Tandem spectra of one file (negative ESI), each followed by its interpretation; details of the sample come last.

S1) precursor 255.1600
> 25 %: 165.1284 [C11H17O-]
5–25 %: 97.0659 [C6H9O-] 111.0818 [C7H11O-] 211.1704 [C13H23O2-]
≤ 5 %: 83.0502 163.1126 166.1315 209.1177
-> The ion is C14H23O4-. (p = 1.00). CE 27.5.

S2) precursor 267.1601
> 25 %: 223.1703 [C14H23O2-] 267.1599 [precursor]
5–25 %: 59.0138 [C2H3O2-] 205.1596 [C14H21O-] 249.1495 [C15H21O3-]
≤ 5 %: 71.0139 101.0246 224.1732
-> Ion C15H23O4-, likely [M-H]- of C15H24O4; structure open. (p = 0.99). CE 27.5.

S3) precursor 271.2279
> 25 %: 271.2276 [precursor]
≤ 5 %: 99.0088 125.0243 225.2223 [C15H29O-] 253.2170 [C16H29O2-] 269.2121
-> The ion is C16H31O3-. (p = 1.00). CE 27.5.

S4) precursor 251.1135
> 25 %: 59.0138 [C2H3O2-] 71.0138 [C3H3O2-] 73.0295 [C3H5O2-] 85.0295 [C4H5O2-] 89.0244 [C3H5O3-] 101.0244 [C4H5O3-] 113.0245 [C5H5O3-] 161.0456 [C6H9O5-] 251.1136 [precursor]
5–25 %: 55.0188 [C3H3O-] 57.0344 [C3H5O-] 83.0138 [C4H3O2-] 95.0138 [C5H3O2-] 99.0088 [C4H3O3-] 119.0349 [C4H7O4-] 135.0452 [C8H7O2-] 159.0298
≤ 5 %: 58.0059 72.9930 75.0087 87.0086 [C3H3O3-] 97.0296 125.0245 143.0348 179.0345
-> The ion is C10H19O7-. (p = 1.00). CE 27.5.

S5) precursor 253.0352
> 25 %: 121.0296 [C7H5O2-]
5–25 %: 59.0138 [C2H3O2-] 87.0087 [C3H3O3-]
≤ 5 %: 61.9883 112.9881 122.0330 253.0358 [precursor]
-> Ion C11H9O7-, likely [M-H]- of C11H10O7; structure open. Class: Benzene and substituted derivatives. (p = 0.99). CE 27.5.
Candidates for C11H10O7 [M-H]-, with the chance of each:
Benzoyl meso-tartaric acid, O=C(OC(C(=O)O)C(O)C(=O)O)c1ccccc1 40%
4-benzoyloxy-2,3-dihydroxy-4-oxobutanoic acid, O=C(OC(=O)C(O)C(O)C(=O)O)c1ccccc1 4%
none of these 56%

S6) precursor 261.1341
> 25 %: 59.0138 [C2H3O2-] 201.1131 [C10H17O4-] 219.1236 [C10H19O5-]
5–25 %: 74.0247 87.0451 [C4H7O2-] 116.0355 173.1181 [C9H17O3-] 261.1337 [precursor]
≤ 5 %: 57.0344 [C3H5O-] 71.0502 97.0659 101.0609 [C5H9O2-] 125.0969 131.0372 132.0453 153.0921 155.1078 157.1238 220.1267
-> The ion is C12H21O6-. (p = 1.00). CE 27.5.

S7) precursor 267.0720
> 25 %: 59.0138 [C2H3O2-] 71.0138 [C3H3O2-] 85.0295 [C4H5O2-] 113.0245 [C5H5O3-] 267.0723 [precursor]
5–25 %: 72.9931 [C2HO3-] 75.0088 [C2H3O3-] 87.0088 [C3H3O3-] 89.0245 [C3H5O3-] 95.0138 [C5H3O2-] 99.0089 [C4H3O3-] 101.0244 [C4H5O3-] 105.0194 [C3H5O4-] 120.9967
≤ 5 %: 55.0188 57.0344 [C3H5O-] 61.9883 73.0294 [C3H5O2-] 83.0138 [C4H3O2-] 88.0404 93.0348 103.0038 [C3H3O4-] 108.0216 109.0292 [C6H5O2-] 117.0196 [C4H5O4-] 119.0349 [C4H7O4-] 129.0196 [C5H5O4-] 131.0347 135.0455 [C8H7O2-] 152.0117 161.0246 161.0452 [C6H9O5-] 175.0250 [C6H7O6-] 179.0362 191.0563 [C7H11O6-] 249.0622 [C9H13O8-]
-> Ion C9H15O9-, likely [M-H]- of C9H16O9; structure open. (p = 0.96). CE 27.5.
Candidates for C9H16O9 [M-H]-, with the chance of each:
O=C(O)C1OC(OCC(O)CO)C(O)C(O)C1O (in silico) 6%
O=C(O)C1OC(C(O)C(O)CO)C(O)C(O)C1O 5%
O=C(O)C1OC(OC(CO)CO)C(O)C(O)C1O (in silico) 4%
none of these 85%

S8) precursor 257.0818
> 25 %: 108.0218 [C6H4O2-•] 121.0296 [C7H5O2-] 123.0452 [C7H7O2-] 225.0556 [C14H9O3-] 257.0817 [precursor]
5–25 %: 91.0189 93.0346 [C6H5O-] 107.0503 [C7H7O-] 135.0088 151.0401 [C8H7O3-]
≤ 5 %: 80.0266 95.0138 136.0164 149.0243 195.0451 197.0601 224.0480 227.0707 239.0710 242.0585
-> Ion C15H13O4-, likely [M-H]- of C15H14O4; structure open. (p = 0.99). CE 27.5.
Candidates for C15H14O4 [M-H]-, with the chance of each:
Benzyl 2-hydroxy-6-methoxybenzoate, COc1cccc(O)c1C(=O)OCc1ccccc1 10%
none of these 90%

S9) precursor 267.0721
> 25 %: 59.0138 [C2H3O2-] 71.0138 [C3H3O2-] 85.0295 [C4H5O2-] 113.0245 [C5H5O3-] 267.0720 [precursor]
5–25 %: 75.0087 [C2H3O3-] 87.0087 [C3H3O3-] 89.0244 [C3H5O3-] 99.0088 [C4H3O3-] 249.0612 [C9H13O8-]
≤ 5 %: 55.0187 [C3H3O-] 57.0344 [C3H5O-] 72.9931 [C2HO3-] 73.0294 76.1051 83.0135 91.0403 95.0139 [C5H3O2-] 101.0242 [C4H5O3-] 103.0037 [C3H3O4-] 105.0193 [C3H5O4-] 115.0038 [C4H3O4-] 117.0195 [C4H5O4-] 119.0348 [C4H7O4-] 127.8953 129.0192 [C5H5O4-] 131.0347 175.0244 [C6H7O6-] 191.0568 [C7H11O6-] 194.9973 205.0718 237.0601
-> Ion C9H15O9-, likely [M-H]- of C9H16O9; structure open. (p = 0.99). CE 27.5.
Candidates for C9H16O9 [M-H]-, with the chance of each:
O=C(O)C1OC(OCC(O)CO)C(O)C(O)C1O (in silico) 6%
O=C(O)C1OC(C(O)C(O)CO)C(O)C(O)C1O 5%
O=C(O)C1OC(OC(CO)CO)C(O)C(O)C1O (in silico) 4%
none of these 85%

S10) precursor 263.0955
> 25 %: 133.0693 [C6H13OS-]
5–25 %: 59.0138 [C2H3O2-] 203.0747 [C9H15O3S-] 221.0850 [C9H17O4S-]
≤ 5 %: 58.9960 87.0087 [C3H3O3-] 87.0275 131.0540 263.0952 [precursor]
-> Ion C11H19O5S-, likely [M-H]- of C11H20O5S; structure open. (p = 0.91). CE 27.5.

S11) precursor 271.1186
> 25 %: 183.1026 [C10H15O3-]
5–25 %: 57.0345 [C3H5O-] 59.0137 [C2H3O2-] 69.0346 [C4H5O-] 71.0138 [C3H3O2-] 71.0502 [C4H7O-] 83.0503 [C5H7O-] 111.0450 [C6H7O2-] 111.0816 [C7H11O-] 115.0401 [C5H7O3-] 139.0764 [C8H11O2-] 139.1128 [C9H15O-] 155.0714 [C8H11O3-] 241.0511 253.1447
≤ 5 %: 81.0345 85.0296 87.0086 [C3H3O3-] 93.0349 97.0660 99.0815 109.0293 109.0659 [C7H9O-] 113.0609 129.0556 137.0606 153.0556 155.1076 173.0817 184.1058 191.1436 213.0550 214.9980 235.1354 242.9935 256.0741
-> The ion is C13H19O6-. (p = 0.96). CE 27.5.

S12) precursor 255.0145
> 25 %: 151.0036 237.0039 255.0142 [precursor]
5–25 %: 95.0149 [C5H3O2-] 107.0139 123.0087 149.9954 153.0192 [C7H5O4-] 181.0144 [C8H5O5-] 183.0300 [C8H7O5-] 209.0090 [C9H5O6-]
≤ 5 %: 81.0356 109.0295 [C6H5O2-] 110.0021 137.0253 165.0192 165.9915 178.9983 211.0251 238.0072
-> The ion is C10H7O8-. (p = 1.00). CE 27.5.

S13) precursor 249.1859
> 25 %: 249.1856 [precursor]
5–25 %: 205.1597 [C14H21O-]
≤ 5 %: 59.0138 [C2H3O2-] 81.0350 [C5H5O-] 83.0501 [C5H7O-] 87.9775 92.9979 95.0138 [C5H3O2-] 133.0295 149.0238 150.8611 160.9875 161.0246 176.9830 191.9570 204.9763 205.1959 [C15H25-] 206.1632 231.1751 [C16H23O-] 247.1708
-> The ion is C16H25O2-. (p = 1.00). CE 27.5.

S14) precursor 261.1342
> 25 %: 59.0138 [C2H3O2-] 219.1236 [C10H19O5-]
5–25 %: 73.0295 [C3H5O2-] 155.1078 [C9H15O2-] 173.1180 [C9H17O3-] 201.1133 [C10H17O4-] 261.1343 [precursor]
≤ 5 %: 71.0137 87.0452 139.0763 153.0923 [C9H13O2-] 157.1232 220.1274
-> The ion is C12H21O6-. (p = 1.00). CE 27.5.

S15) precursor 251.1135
> 25 %: 59.0138 [C2H3O2-] 71.0138 [C3H3O2-] 73.0295 [C3H5O2-] 85.0295 [C4H5O2-] 89.0244 [C3H5O3-] 101.0244 [C4H5O3-] 113.0245 [C5H5O3-] 161.0456 [C6H9O5-] 251.1136 [precursor]
5–25 %: 55.0188 [C3H3O-] 57.0344 [C3H5O-] 83.0138 [C4H3O2-] 95.0138 [C5H3O2-] 99.0088 [C4H3O3-] 119.0349 [C4H7O4-] 135.0452 [C8H7O2-] 159.0298
≤ 5 %: 58.0059 72.9930 75.0087 87.0086 [C3H3O3-] 97.0296 125.0245 143.0348 179.0345
-> The ion is C10H19O7-. (p = 1.00). CE 27.5.

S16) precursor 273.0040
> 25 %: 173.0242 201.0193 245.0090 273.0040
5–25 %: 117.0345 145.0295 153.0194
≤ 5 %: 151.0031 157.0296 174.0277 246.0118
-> Ion C13H5O7-, likely [M-H]- of C13H6O7; structure open. (p = 0.98). CE 27.5.

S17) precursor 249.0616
> 25 %: 72.9931 [C2HO3-] 83.0502 [C5H7O-] 111.0452 [C6H7O2-] 115.0401 [C5H7O3-] 127.0402 [C6H7O3-] 155.0351 [C7H7O4-] 199.0247 [C8H7O6-] 217.0353 [C8H9O7-]
5–25 %: 59.0137 [C2H3O2-] 71.0137 [C3H3O2-] 71.0502 [C4H7O-] 81.0344 [C5H5O-] 87.0087 [C3H3O3-] 99.0451 [C5H7O2-] 101.0243 [C4H5O3-] 109.0293 [C6H5O2-] 129.0559 [C6H9O3-] 137.0242 [C7H5O3-] 171.0290 189.0399 [C7H9O6-] 205.0500 231.0505 [C9H11O7-]
≤ 5 %: 73.0295 80.9648 93.0346 97.0294 [C5H5O2-] 113.0243 133.0283 161.0248 162.0313 218.0389 227.8718
-> The ion is C9H13O8-. (p = 1.00). CE 27.5.

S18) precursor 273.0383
> 25 %: 78.9590 [O3P-] 110.9853 [CH4O4P-] 273.0386 [precursor]
5–25 %: 130.8894 195.0146 241.0117 [C6H10O8P-]
≤ 5 %: 96.9697 [H2O4P-] 125.0099 154.9062 167.0196 168.9992 230.8729
-> Ion C7H14O9P-, likely [M-H]- of C7H15O9P; structure open. (p = 0.97). CE 27.5.
Candidates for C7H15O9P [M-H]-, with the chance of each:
COP(=O)(O)OC1C(O)C(O)C(O)C(O)C1O 47%
COP(=O)(O)OC1OC(CO)C(O)C(O)C1O 13%
COP(=O)(O)OCC1OC(O)C(O)C(O)C1O 4%
none of these 36%

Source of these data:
Source given for the study: Rosa multiflora
Instrument: Q Exactive
Title: Reference metabolome of Rosa multiflora, several tissues, redundant spectra removed
